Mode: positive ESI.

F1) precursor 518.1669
143.0809 <100>(C6H11N2O2+)  160.0408 <13>  144.0851 <12>  274.1158 <8>  498.4813 <5>  186.0895 <5>  114.0366 <5>(C5H8NS+)  145.0750 <5>  348.0775 <4>  115.0499 <4>(C4H7N2O2+)  132.0387 <4>  507.4601 <4>  359.1340 <3>  480.9659 <3>  507.5021 <3>  302.1135 <3>  446.1178 <3>  161.0342 <3>  504.7779 <3>
Identity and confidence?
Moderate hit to piperacillin, CCN1CCN(C(=O)NC(C(=O)NC2C(=O)N3C2SC(C)(C)C3C(=O)O)c2ccccc2)C(=O)C1=O; C23H27N5O7S as [M+H]+. The formula is firmer than the structure. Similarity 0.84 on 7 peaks. Retention time: 386 s.

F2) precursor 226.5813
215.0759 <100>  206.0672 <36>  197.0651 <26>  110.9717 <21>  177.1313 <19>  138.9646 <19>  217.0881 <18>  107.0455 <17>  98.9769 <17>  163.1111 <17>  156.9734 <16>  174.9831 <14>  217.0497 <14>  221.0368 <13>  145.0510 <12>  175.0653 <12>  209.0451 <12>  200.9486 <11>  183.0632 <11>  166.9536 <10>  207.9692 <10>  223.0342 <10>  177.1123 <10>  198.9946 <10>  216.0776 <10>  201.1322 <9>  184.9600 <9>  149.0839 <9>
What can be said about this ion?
Unassigned. Retention time: 414 s.

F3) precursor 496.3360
184.0723 <100>  496.3429 <41>(C24H51NO7P+ precursor)  124.9990 <9>(C2H6O4P+)  185.0745 <8>  478.3256 <2>  98.9836 <2>
What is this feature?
Ion formula C24H51NO7P+; adduct and structure open. Class: Glycerophospholipids. Confidence 0.99. Retention time: 559 s.

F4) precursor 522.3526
184.0732 <100>  522.3511 <50>(C26H53NO7P+ precursor)  433.2068 <9>  185.0758 <8>  125.0012 <7>  451.2201 <7>  507.5099 <6>  339.2873 <6>(C21H39O3+)  476.2474 <6>  504.3357 <6>  489.7701 <4>  476.1752 <4>  519.2889 <4>  415.1804 <4>  197.9704 <3>  104.1076 <3>  520.8499 <3>  520.2834 <3>  416.1906 <3>  179.9745 <3>  504.2821 <3>  507.4715 <3>  180.9673 <3>  184.0174 <3>  477.2337 <3>  478.2538 <2>  476.7641 <2>  435.2027 <2>
What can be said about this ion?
LPC 18:1, C26H52NO7P, [M+H]+; lysophosphatidylcholine by its class-specific fragments. Retention time: 576 s.

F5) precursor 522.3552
184.0736 <100>  522.3494 <47>(C26H53NO7P+ precursor)  476.2390 <26>  185.0767 <11>  507.5002 <11>  451.2194 <10>  477.2391 <9>  433.1931 <9>  124.9995 <9>(C2H6O4P+)  179.9703 <8>  416.1946 <8>  415.1661 <7>  339.2974 <7>  494.2232 <7>  161.9614 <7>  478.2521 <6>  186.0787 <6>  480.9555 <6>  452.2024 <6>  463.2155 <5>  434.2025 <5>  494.2695 <5>  498.4922 <4>  520.2747 <4>  352.2702 <4>  174.9461 <3>  442.5042 <3>
Identity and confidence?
Ion formula C26H53NO7P+; adduct and structure open. Class: Glycerophospholipids. Confidence 0.98. Retention time: 577 s.

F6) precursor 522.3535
522.3518 <100>(C26H53NO7P+ precursor)  184.0723 <78>  104.1061 <20>(C5H14NO+)  124.9983 <9>  504.3443 <8>(C26H51NO6P+ (H2O lost))  339.2878 <7>(C21H39O3+)  185.0746 <6>  166.0626 <5>(C5H13NO3P+)  105.1094 <4>  163.0137 <3>  258.1046 <2>  506.2688 <2>  498.4874 <2>  149.1310 <2>  446.2345 <2>  520.3106 <2>  505.3343 <2>  95.0887 <2>  98.9822 <2>
Which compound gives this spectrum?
[M+H]+ of LPC 18:1, C26H52NO7P (rule-based lipid annotation). Retention time: 585 s.

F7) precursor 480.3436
184.0743 <100>  124.9984 <99>(C2H6O4P+)  104.1074 <87>(C5H14NO+)  166.0626 <63>(C5H13NO3P+)  181.0247 <20>(C5H10O5P+)  369.1209 <17>  459.2002 <16>  477.3827 <15>  351.1262 <14>  240.0918 <12>  185.0810 <11>
Which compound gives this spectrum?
Tentative: LPC O-16:1 (C24H50NO6P, [M+H]+). Belongs to ether lysophosphatidylcholine. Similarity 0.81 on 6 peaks. Retention time: 591 s.

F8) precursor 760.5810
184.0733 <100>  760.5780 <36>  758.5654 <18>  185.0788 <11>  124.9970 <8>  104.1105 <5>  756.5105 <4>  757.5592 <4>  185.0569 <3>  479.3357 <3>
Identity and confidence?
[M+H]+ of PC 34:1, C42H82NO8P (rule-based lipid annotation). Sum composition; the individual chains are not resolved. Retention time: 617 s.

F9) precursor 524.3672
184.0727 <100>  524.3679 <38>(C26H55NO7P+ precursor)  341.3038 <8>(C21H41O3+)  167.9723 <8>  124.9940 <7>  136.9300 <6>  185.0682 <5>  186.0753 <5>  424.7599 <4>  104.0970 <3>  425.2834 <3>
Identity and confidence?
Ion formula C26H55NO7P+; adduct and structure open. Class: Glycerophospholipids. Confidence 1.00. Retention time: 620 s.

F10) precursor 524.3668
524.3682 <100>(C26H55NO7P+ precursor)  184.0722 <71>  341.3000 <39>  421.2504 <17>  185.0730 <16>  104.1062 <15>(C5H14NO+)  508.2956 <14>  166.0587 <14>  124.9978 <14>  98.9822 <8>  509.3099 <7>  342.3060 <7>  173.0214 <6>(C3H10O6P+)  507.9888 <6>  504.3246 <6>  506.3209 <5>  476.3071 <5>  498.4905 <4>  121.1107 <4>  155.0009 <4>  451.4661 <4>  425.3003 <4>(C21H46O6P+ (C5H9NO lost))
What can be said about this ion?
Level 3: LPC 18:0 | C26H54NO7P | [M+H]+. Retention time: 629 s.

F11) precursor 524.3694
184.0732 <100>  524.3700 <82>(C26H55NO7P+ precursor)  104.1070 <29>(C5H14NO+)  124.9996 <16>(C2H6O4P+)  341.3004 <12>  421.2728 <6>  506.3575 <5>(C26H53NO6P+ (H2O lost))  166.0626 <5>(C5H13NO3P+)  185.0723 <4>  354.2854 <3>  98.9832 <3>  105.1101 <3>  421.2335 <3>  342.3022 <2>  155.0091 <2>  163.0142 <2>  186.0773 <2>
Which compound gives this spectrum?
lysophosphatidylcholine; LPC 18:0; C26H54NO7P; [M+H]+. Retention time: 632 s.

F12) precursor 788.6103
184.0712 <100>  786.6285 <17>  786.5791 <17>  185.0763 <12>  784.5721 <6>  186.0726 <6>  605.5084 <6>(C38H69O5+)  124.9860 <5>  504.3287 <5>  605.5570 <4>  104.1066 <3>
What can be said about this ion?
Lipid: PC 36:1 (C44H86NO8P, [M+H]+). Retention time: 633 s.

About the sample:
Species: Homo sapiens
Acquired on: maXis
Extract: ethyl acetate:methanol:water 2:2:1
Clinical group: cystic fibrosis
Material: lung tissue
Method: LC-MS/MS, maXis
Study: Cystic Fibrosis Lung Tissue
